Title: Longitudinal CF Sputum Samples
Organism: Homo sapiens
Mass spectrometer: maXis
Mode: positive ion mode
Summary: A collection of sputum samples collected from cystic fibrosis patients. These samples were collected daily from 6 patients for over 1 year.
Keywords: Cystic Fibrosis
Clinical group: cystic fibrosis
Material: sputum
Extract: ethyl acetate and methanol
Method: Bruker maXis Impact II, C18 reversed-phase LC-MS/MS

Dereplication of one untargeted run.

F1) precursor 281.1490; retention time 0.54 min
strong (>30%): 91.054 [C7H7+] 103.055 [C8H7+] 119.050 120.081 [C8H10N+] 136.076 [C8H10NO+]
medium (5-30%): 84.081 [C5H10N+] 92.058 107.047 108.044 [C6H6NO+] 110.071 111.076 112.085 115.096 121.084 123.043 [C7H7O2+] 124.088 129.069 [C10H9+] 129.102 [C6H13N2O+] 130.066 131.049 [C9H7O+] 137.081 140.080 155.079 166.085 [C9H12NO2+] 167.077 175.085 [C10H11N2O+] 200.069 235.116
Result: C14H21N2O4+; most likely C14H20N2O4 as [M+H]+. No structure assigned. Likely class: Carboxylic acids and derivatives. Estimated probability 0.93.

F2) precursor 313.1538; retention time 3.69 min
strong (>30%): 103.054 [C8H7+] 120.081 [C8H10N+]
medium (5-30%): 93.064 110.072 121.082 130.065 [C9H8N+] 150.130 258.126 259.135 280.090
weak (<5%): 97.077 147.074 151.130 159.088 174.072 237.092 248.075 279.088 280.064
Result: C18H21N2O3+; most likely C18H20N2O3 as [M+H]+. No structure assigned. Likely class: Carboxylic acids and derivatives. Estimated probability 0.99.
Structure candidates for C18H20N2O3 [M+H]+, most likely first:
Phe-Phe, NC(Cc1ccccc1)C(=O)NC(Cc1ccccc1)C(=O)O, p=0.35
something else, p=0.65

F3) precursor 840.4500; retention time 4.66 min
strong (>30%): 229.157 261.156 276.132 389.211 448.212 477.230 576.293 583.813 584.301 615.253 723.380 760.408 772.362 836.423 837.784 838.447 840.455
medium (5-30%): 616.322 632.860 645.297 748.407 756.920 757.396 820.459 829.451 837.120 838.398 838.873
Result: Unknown.

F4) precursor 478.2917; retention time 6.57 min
strong (>30%): 184.074 337.274 [C21H37O3+] 339.286
medium (5-30%): 93.071 95.088 98.983 [H4O4P+] 104.106 [C5H14NO+] 105.073 109.100 [C8H13+] 121.100 [C9H13+] 123.083 125.097 133.098 135.115 137.134 140.070 [C7H10NO2+] 162.130 175.146 191.178 [C14H23+] 195.966 237.066 306.279 [C20H36NO+] 308.293 309.288 338.276 340.290 345.158 382.336
Result: Ion formula C23H45NO7P+; adduct and structure open. Estimated probability 0.99.

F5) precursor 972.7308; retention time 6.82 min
strong (>30%): 496.338 [C28H48O7+•]
medium (5-30%): 184.071 264.268 [C18H34N+] 497.344 612.610 630.615 [C42H80NO2+] 631.620 954.717
weak (<5%): 104.107 [C5H14NO+]
Result: [M+H]+ of Hex2Cer 42:2;O2, C54H101NO13. Estimated probability 0.92.

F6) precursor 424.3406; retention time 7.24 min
strong (>30%): 85.028 [C4H5O2+] 424.343 [C25H46NO4+ precursor]
medium (5-30%): 86.032 86.095 95.086 [C7H11+] 99.041 101.061 107.088 109.100 119.085 [C9H11+] 125.056 125.095 144.100 145.105 147.122 149.091 162.110 165.131 177.045 179.077 179.143 [C12H19O+] 180.955 191.142 [C13H19O+] 205.116 247.194 263.232 264.270 361.198
Result: acylcarnitine; CAR 18:2; C25H45NO4; [M+H]+.

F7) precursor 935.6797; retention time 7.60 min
strong (>30%): 468.342 [C23H51NO6P+]
medium (5-30%): 425.299 [C23H41N2O5+] 450.330 466.325 467.332 [C22H47N2O8+] 469.348 470.343 532.372 550.388
weak (<5%): 312.326 [C20H42NO+]
Result: Ion formula C46H101N2O12P2+; adduct and structure open. Likely class: Glycerophospholipids. Estimated probability 0.98.

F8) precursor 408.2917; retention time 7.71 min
strong (>30%): 81.071 95.085 [C7H11+] 105.070 [C8H9+] 107.085 [C8H11+] 109.101 [C8H13+] 119.016 [C4H7O2S+] 119.084 121.101 [C9H13+] 135.115 149.132 [C11H17+]
medium (5-30%): 79.053 79.086 82.075 93.071 94.073 108.090 123.077 123.115 133.102 [C10H13+] 136.041 136.117 137.134 149.012 161.131 [C12H17+] 189.162 195.172 203.167 [C14H21N+•] 264.269 [C18H34N+]
Result: C24H42NO2S+; most likely C24H41NO2S as [M+H]+. No structure assigned. Likely class: Prenol lipids. Estimated probability 0.94.
Structure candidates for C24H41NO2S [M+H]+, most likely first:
COC(=O)C(CS)NCC=C(C)CCC=C(C)CCC=C(C)CCC=C(C)C, p=0.19
something else, p=0.81

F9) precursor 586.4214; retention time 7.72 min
strong (>30%): 104.108 [C5H14NO+] 184.072 586.422 [C32H61NO6P+ precursor]
medium (5-30%): 86.095 97.064 100.017 105.112 124.998 125.028 135.041 138.056 147.079 [C10H11O+] 156.088 181.161 185.082 [C12H11NO+•] 195.097 197.107 204.092 264.267 [C18H34N+] 283.115 285.225 312.295 319.203 [C16H32O4P+] 368.185 409.286 [C24H42O3P+] 422.187 568.398 569.214
Result: Ion formula C32H61NO6P+; adduct and structure open. Estimated probability 0.93.

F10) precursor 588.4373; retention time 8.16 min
strong (>30%): 104.106 [C5H14NO+] 184.073 588.440 [C32H63NO6P+ precursor]
medium (5-30%): 86.097 [C5H12N+] 105.109 121.099 125.000 [C2H6O4P+] 203.194 240.100 329.168
weak (<5%): 145.046 204.084 249.186 391.093 391.329
Result: Ion formula C32H63NO6P+; adduct and structure open. Likely class: Glycerophospholipids. Estimated probability 0.98.

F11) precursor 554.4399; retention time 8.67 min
strong (>30%): 283.262 [C18H35O2+] 340.320 [C21H42NO2+]
medium (5-30%): 102.091 [C5H12NO+] 123.118 284.262 341.323 366.336 [C23H44NO2+] 554.436 [C32H60NO6+ precursor]
Result: Ion formula C32H60NO6+; adduct and structure open. Likely class: Fatty Acyls. Estimated probability 0.96.

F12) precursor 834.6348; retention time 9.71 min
strong (>30%): 184.073
medium (5-30%): 185.078 361.273 [C23H37O3+] 362.279 693.628 [C44H86O3P+] 776.601 832.583
weak (<5%): 387.285 831.698
Result: Formula only (level 4): ion C49H89NO7P+; adduct uncertain.

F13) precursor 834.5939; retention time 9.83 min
strong (>30%): 184.073 236.236 [C16H30N+] 264.268 [C18H34N+] 492.477 [C32H62NO2+] 493.479
medium (5-30%): 265.272 282.277 361.272 [C23H37O3+] 474.464 [C32H60NO+] 475.470 494.481 816.583 [C44H82NO12+ (H2O lost)] 817.586
weak (<5%): 185.075 237.240 252.265 462.466 [C31H60NO+]
Result: C44H84NO13+ fits the precursor and fragments; [M+H]+ of C44H83NO13. Structure not assigned.

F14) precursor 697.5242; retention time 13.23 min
strong (>30%): 514.458 [C32H61NNaO2+] 515.460 638.450 [C34H66NNaO6P+ (C3H9N lost)]
medium (5-30%): 86.096 [C5H12N+] 146.981 [C2H5NaO4P+] 184.072 337.271 [C19H38NaO3+] 516.465 639.456 697.519 [C37H75N2NaO6P+ precursor]
weak (<5%): 474.470 492.476 [C32H62NO2+] 640.456
Result: Ion formula C37H75N2NaO6P+; adduct and structure open. Likely class: Sphingolipids. Estimated probability 0.99.
